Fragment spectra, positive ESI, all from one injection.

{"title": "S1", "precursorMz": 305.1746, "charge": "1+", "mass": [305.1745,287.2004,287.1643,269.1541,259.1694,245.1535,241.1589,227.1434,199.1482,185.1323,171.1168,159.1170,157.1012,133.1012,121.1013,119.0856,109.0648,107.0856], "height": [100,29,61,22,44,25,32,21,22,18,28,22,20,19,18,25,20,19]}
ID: The ion is C18H25O4+. Estimated probability 1.00. tR 505 s.
Candidates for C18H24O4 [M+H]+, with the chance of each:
  C=C1CCC(C2CC(=O)OC2=O)C(=O)CCC2C1CC2(C)C, p=0.07
  Tanzawaic acid F, CC1C=CC2CC(C(=O)O)CC(C)C2C1C=CC=CC(=O)O, p=0.04
  none of these, p=0.89
Fragment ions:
  107.0856 C8H11+
  109.0648 C7H9O+
  119.0856 C9H11+
  121.1013 C9H13+
  133.1012 C10H13+
  157.1012 C12H13+
  159.1170 C12H15+
  171.1168 C13H15+
  185.1323 C14H17+
  199.1482 C15H19+
  227.1434 C16H19O+ loss of C2H6O3
  241.1589 C17H21O+ loss of CH2O2 + H2O
  245.1535 C16H21O2+ loss of C2H4O2
  259.1694 C17H23O2+ loss of CH2O2
  269.1541 C18H21O2+ loss of 2 H2O
  287.1643 C18H23O3+ loss of H2O
  305.1745 precursor

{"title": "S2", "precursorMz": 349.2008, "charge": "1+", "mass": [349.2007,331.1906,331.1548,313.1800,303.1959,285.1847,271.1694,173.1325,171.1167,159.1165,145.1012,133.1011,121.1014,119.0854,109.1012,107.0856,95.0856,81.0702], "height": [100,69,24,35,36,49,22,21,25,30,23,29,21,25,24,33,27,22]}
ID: The ion is C20H29O5+. Estimated probability 1.00. tR 507 s.
Fragment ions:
  81.0702 C6H9+
  95.0856 C7H11+
  107.0856 C8H11+
  109.1012 C8H13+
  119.0854 C9H11+
  121.1014 C9H13+
  133.1011 C10H13+
  159.1165 C12H15+
  171.1167 C13H15+
  173.1325 C13H17+
  271.1694 C18H23O2+ loss of C2H6O3
  285.1847 C19H25O2+ loss of CH2O2 + H2O
  303.1959 C19H27O3+ loss of CH2O2
  313.1800 C20H25O3+ loss of 2 H2O
  331.1906 C20H27O4+ loss of H2O
  349.2007 precursor

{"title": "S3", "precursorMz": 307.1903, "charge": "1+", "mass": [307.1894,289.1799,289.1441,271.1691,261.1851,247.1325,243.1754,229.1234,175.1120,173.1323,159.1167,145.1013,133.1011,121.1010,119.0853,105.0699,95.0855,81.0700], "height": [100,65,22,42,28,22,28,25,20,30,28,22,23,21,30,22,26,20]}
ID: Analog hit: parthenolide | C=C1C(=O)OC2C1CCC(C)=CCCC1(C)OC21 | [M+H]+ | delta +58.0419 | +C3H6O. 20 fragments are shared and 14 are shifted. Likely C18H26O4, observed as [M+H]+. The link is tentative. tR 504 s.
Fragment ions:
  81.0700 C6H9+
  95.0855 C7H11+
  105.0699 C8H9+
  119.0853 C9H11+
  121.1010 C9H13+
  133.1011 C10H13+
  159.1167 C12H15+
  175.1120 C12H15O+
  243.1754 C17H23O+ loss of CH2O2 + H2O
  247.1325 C15H19O3+ loss of C3H8O
  261.1851 C17H25O2+ loss of CH2O2
  271.1691 C18H23O2+ loss of 2 H2O
  289.1799 C18H25O3+ loss of H2O
  307.1894 precursor

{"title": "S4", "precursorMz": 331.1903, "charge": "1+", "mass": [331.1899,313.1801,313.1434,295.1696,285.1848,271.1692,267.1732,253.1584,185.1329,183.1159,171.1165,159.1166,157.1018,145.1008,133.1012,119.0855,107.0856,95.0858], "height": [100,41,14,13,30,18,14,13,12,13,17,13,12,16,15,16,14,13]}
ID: The ion is C20H27O4+. Estimated probability 1.00. tR 510 s.
Fragment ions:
  95.0858 C7H11+
  107.0856 C8H11+
  119.0855 C9H11+
  133.1012 C10H13+
  157.1018 C12H13+
  159.1166 C12H15+
  171.1165 C13H15+
  183.1159 C14H15+
  185.1329 C14H17+
  253.1584 C18H21O+ loss of C2H6O3
  271.1692 C18H23O2+ loss of C2H4O2
  285.1848 C19H25O2+ loss of CH2O2
  295.1696 C20H23O2+ loss of 2 H2O
  313.1801 C20H25O3+ loss of H2O
  331.1899 precursor

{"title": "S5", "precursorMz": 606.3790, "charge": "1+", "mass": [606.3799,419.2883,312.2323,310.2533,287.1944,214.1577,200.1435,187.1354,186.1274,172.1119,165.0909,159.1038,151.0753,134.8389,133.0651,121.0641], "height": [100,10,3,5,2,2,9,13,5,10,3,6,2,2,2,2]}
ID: No annotation. tR 502 s.

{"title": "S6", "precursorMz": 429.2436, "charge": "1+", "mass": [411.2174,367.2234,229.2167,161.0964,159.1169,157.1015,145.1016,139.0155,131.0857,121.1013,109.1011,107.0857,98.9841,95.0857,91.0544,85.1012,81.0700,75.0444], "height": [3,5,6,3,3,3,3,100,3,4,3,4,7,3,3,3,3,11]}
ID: No confident match or formula. tR 509 s.

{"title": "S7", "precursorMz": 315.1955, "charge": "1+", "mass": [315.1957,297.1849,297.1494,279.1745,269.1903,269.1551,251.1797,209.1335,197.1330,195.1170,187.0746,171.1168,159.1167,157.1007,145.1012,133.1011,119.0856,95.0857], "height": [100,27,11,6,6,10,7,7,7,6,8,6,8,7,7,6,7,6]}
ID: The ion is C20H27O3+. Estimated probability 1.00. tR 503 s.
Fragment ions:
  95.0857 C7H11+
  119.0856 C9H11+
  133.1011 C10H13+
  157.1007 C12H13+
  159.1167 C12H15+
  171.1168 C13H15+
  187.0746 C12H11O2+
  195.1170 C15H15+
  197.1330 C15H17+
  209.1335 C16H17+
  251.1797 C19H23+ loss of CH2O2 + H2O
  269.1903 C19H25O+ loss of CH2O2
  279.1745 C20H23O+ loss of 2 H2O
  297.1849 C20H25O2+ loss of H2O
  315.1957 precursor

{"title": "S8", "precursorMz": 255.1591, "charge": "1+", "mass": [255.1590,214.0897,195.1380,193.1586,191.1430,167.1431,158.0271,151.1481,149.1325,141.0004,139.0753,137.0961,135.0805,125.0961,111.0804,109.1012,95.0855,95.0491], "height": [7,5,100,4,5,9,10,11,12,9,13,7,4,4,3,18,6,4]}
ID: The ion is C14H23O4+. Estimated probability 0.99. tR 507 s.
Fragment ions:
  95.0855 C7H11+
  109.1012 C8H13+
  125.0961 C8H13O+
  137.0961 C9H13O+
  139.0753 C8H11O2+
  149.1325 C11H17+
  151.1481 C11H19+
  167.1431 C11H19O+ loss of C3H4O3
  191.1430 C13H19O+ loss of CH2O2 + H2O
  195.1380 C12H19O2+ loss of C2H4O2
  255.1590 precursor

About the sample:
Source given for the study: environmental samples
MS platform: Q Exactive
Extract: solid phase extraction (PPL), methanol
Method: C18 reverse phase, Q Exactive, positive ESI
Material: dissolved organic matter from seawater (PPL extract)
Latitude and longitude as deposited: 18.50 N, 108.50 W
Setting: Surface
Dataset: Lab ETNP 2017 and 2018
